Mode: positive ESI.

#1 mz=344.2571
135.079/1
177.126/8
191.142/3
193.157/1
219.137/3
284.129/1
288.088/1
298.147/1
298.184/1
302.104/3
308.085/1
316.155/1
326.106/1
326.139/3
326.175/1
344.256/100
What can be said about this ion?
Ion formula C22H34NO2+; adduct and structure open. (p = 0.98). Elutes at 349 s.
Peak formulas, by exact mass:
- 135.079 C9H11O+
- 177.126 C12H17O+
- 191.142 C13H19O+
- 193.157 C13H21O+
- 219.137 C14H19O2+
- 344.256 C22H34NO2+ (precursor)

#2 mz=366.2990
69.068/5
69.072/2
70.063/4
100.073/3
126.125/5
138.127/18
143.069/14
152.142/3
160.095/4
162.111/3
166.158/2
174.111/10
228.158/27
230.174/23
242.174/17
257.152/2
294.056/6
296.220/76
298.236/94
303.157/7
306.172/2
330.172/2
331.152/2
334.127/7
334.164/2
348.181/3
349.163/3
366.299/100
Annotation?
Ion formula C22H40NO3+; adduct and structure open. (p = 0.95). Elutes at 360 s.
Peak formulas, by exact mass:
- 138.127 C9H16N+
- 143.069 C7H11O3+
- 160.095 C7H14NO3+
- 174.111 C8H16NO3+
- 228.158 C12H22NO3+
- 230.174 C12H24NO3+
- 242.174 C13H24NO3+
- 296.220 C17H30NO3+ (loss of C5H10)
- 298.236 C17H32NO3+ (loss of C5H8)
- 366.299 C22H40NO3+ (precursor)

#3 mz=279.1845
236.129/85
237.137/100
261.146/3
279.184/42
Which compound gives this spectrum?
C19H23N2+; most likely C19H22N2 as [M+H]+. No structure assigned. (p = 0.89). Elutes at 403 s.
Peak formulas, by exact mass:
- 236.129 C16H16N2+•
- 237.137 C16H17N2+ (loss of C3H6)
- 279.184 C19H23N2+ (precursor)
Ranked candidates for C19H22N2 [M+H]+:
- CCN(c1ccc(-c2cc3ccccc3[nH]2)cc1)C(C)C (in silico): 0.10
- none of these: 0.90

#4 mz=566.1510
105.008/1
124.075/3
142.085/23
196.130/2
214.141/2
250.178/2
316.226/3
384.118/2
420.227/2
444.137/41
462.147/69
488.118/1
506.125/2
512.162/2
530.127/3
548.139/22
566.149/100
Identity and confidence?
Level 4: C24H23ClF3N7O4 | [M+H]+. Elutes at 468 s.
Peak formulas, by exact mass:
- 142.085 C7H12NO2+
- 530.127 C24H20ClF3N7O2+ (loss of 2 H2O)
- 548.139 C24H22ClF3N7O3+ (loss of H2O)
- 566.149 C24H24ClF3N7O4+ (precursor)

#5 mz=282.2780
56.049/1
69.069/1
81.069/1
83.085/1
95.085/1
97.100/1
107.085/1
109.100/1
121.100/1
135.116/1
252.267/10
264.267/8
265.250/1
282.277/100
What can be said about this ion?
Ion formula C18H36NO+; adduct and structure open. (p = 1.00). Elutes at 514 s.
Peak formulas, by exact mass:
- 56.049 C3H6N+
- 69.069 C5H9+
- 81.069 C6H9+
- 83.085 C6H11+
- 95.085 C7H11+
- 97.100 C7H13+
- 107.085 C8H11+
- 109.100 C8H13+
- 121.100 C9H13+
- 135.116 C10H15+
- 252.267 C17H34N+ (loss of CH2O)
- 264.267 C18H34N+ (loss of H2O)
- 265.250 C18H33O+ (loss of NH3)
- 282.277 C18H36NO+ (precursor)

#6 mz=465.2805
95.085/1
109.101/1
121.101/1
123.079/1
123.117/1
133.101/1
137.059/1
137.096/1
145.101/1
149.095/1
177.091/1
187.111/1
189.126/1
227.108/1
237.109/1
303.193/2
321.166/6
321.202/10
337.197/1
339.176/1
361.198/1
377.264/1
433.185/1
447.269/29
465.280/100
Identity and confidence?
C24H42NaO7+; most likely C24H42O7 as [M+Na]+. No structure assigned. (p = 0.96). Elutes at 516 s.
Peak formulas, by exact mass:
- 321.202 C17H30NaO4+
- 339.176 C16H28NaO6+
- 377.264 C21H38NaO4+ (loss of C3H4O3)
- 447.269 C24H40NaO6+ (loss of H2O)
- 465.280 C24H42NaO7+ (precursor)

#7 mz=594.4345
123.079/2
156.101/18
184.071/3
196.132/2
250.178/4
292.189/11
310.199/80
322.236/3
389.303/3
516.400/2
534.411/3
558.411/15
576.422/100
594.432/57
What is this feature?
Best ion formula, uncertain: C34H60NO7+. (p = 0.73). Elutes at 542 s.
Peak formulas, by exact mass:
- 156.101 C8H14NO2+
- 292.189 C17H26NO3+
- 310.199 C17H28NO4+
- 558.411 C34H56NO5+ (loss of 2 H2O)
- 576.422 C34H58NO6+ (loss of H2O)
- 594.432 C34H60NO7+ (precursor)

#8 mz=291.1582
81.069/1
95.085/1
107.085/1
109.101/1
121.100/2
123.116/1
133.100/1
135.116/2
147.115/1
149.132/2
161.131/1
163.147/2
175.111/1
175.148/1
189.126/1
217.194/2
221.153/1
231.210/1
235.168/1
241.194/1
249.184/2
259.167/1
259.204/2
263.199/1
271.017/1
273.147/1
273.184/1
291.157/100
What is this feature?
Ion formula C17H23O4+; adduct and structure open. (p = 0.97). Elutes at 578 s.
Peak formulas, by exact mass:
- 81.069 C6H9+
- 95.085 C7H11+
- 107.085 C8H11+
- 109.101 C8H13+
- 121.100 C9H13+
- 123.116 C9H15+
- 133.100 C10H13+
- 135.116 C10H15+
- 147.115 C11H15+
- 149.132 C11H17+
- 161.131 C12H17+
- 163.147 C12H19+
- 175.111 C12H15O+
- 175.148 C13H19+
- 189.126 C13H17O+
- 235.168 C15H23O2+ (loss of C2O2)
- 273.147 C17H21O3+ (loss of H2O)
- 291.157 C17H23O4+ (precursor)

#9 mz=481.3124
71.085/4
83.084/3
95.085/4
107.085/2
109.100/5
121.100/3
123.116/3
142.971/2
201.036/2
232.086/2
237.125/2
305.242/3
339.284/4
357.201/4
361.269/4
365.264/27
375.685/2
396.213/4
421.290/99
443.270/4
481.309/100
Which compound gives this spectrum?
C25H46NaO7+; most likely C25H46O7 as [M+Na]+. No structure assigned. (p = 0.96). Elutes at 633 s.
Peak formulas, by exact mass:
- 71.085 C5H11+
- 109.100 C8H13+
- 361.269 C21H38NaO3+
- 365.264 C20H38NaO4+
- 421.290 C23H42NaO5+ (loss of C2H4O2)
- 481.309 C25H46NaO7+ (precursor)
Ranked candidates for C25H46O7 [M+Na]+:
- CCCCCCCCCCCCCCCC(CC(=O)OC(CO)COC(C)=O)OC(C)=O: 0.10
- none of these: 0.90

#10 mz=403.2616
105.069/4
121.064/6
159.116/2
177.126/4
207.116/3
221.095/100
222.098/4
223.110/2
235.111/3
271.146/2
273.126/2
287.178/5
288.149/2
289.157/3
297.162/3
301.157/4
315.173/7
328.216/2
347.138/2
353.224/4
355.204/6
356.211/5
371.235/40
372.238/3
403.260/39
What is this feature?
Best ion formula, uncertain: C28H35O2+. (p = 0.61). Elutes at 649 s.
Peak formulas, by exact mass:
- 105.069 C8H9+
- 121.064 C8H9O+
- 177.126 C12H17O+
- 221.095 C16H13O+
- 287.178 C22H23+
- 301.157 C22H21O+
- 315.173 C23H23O+ (loss of C5H12O)
- 353.224 C27H29+ (loss of CH6O2)
- 355.204 C26H27O+ (loss of C2H8O)
- 371.235 C27H31O+ (loss of CH4O)
- 403.260 C28H35O2+ (precursor)

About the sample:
Source given for the study: environmental samples
Acquired on: LTQ Orbitrap Elite
Sample: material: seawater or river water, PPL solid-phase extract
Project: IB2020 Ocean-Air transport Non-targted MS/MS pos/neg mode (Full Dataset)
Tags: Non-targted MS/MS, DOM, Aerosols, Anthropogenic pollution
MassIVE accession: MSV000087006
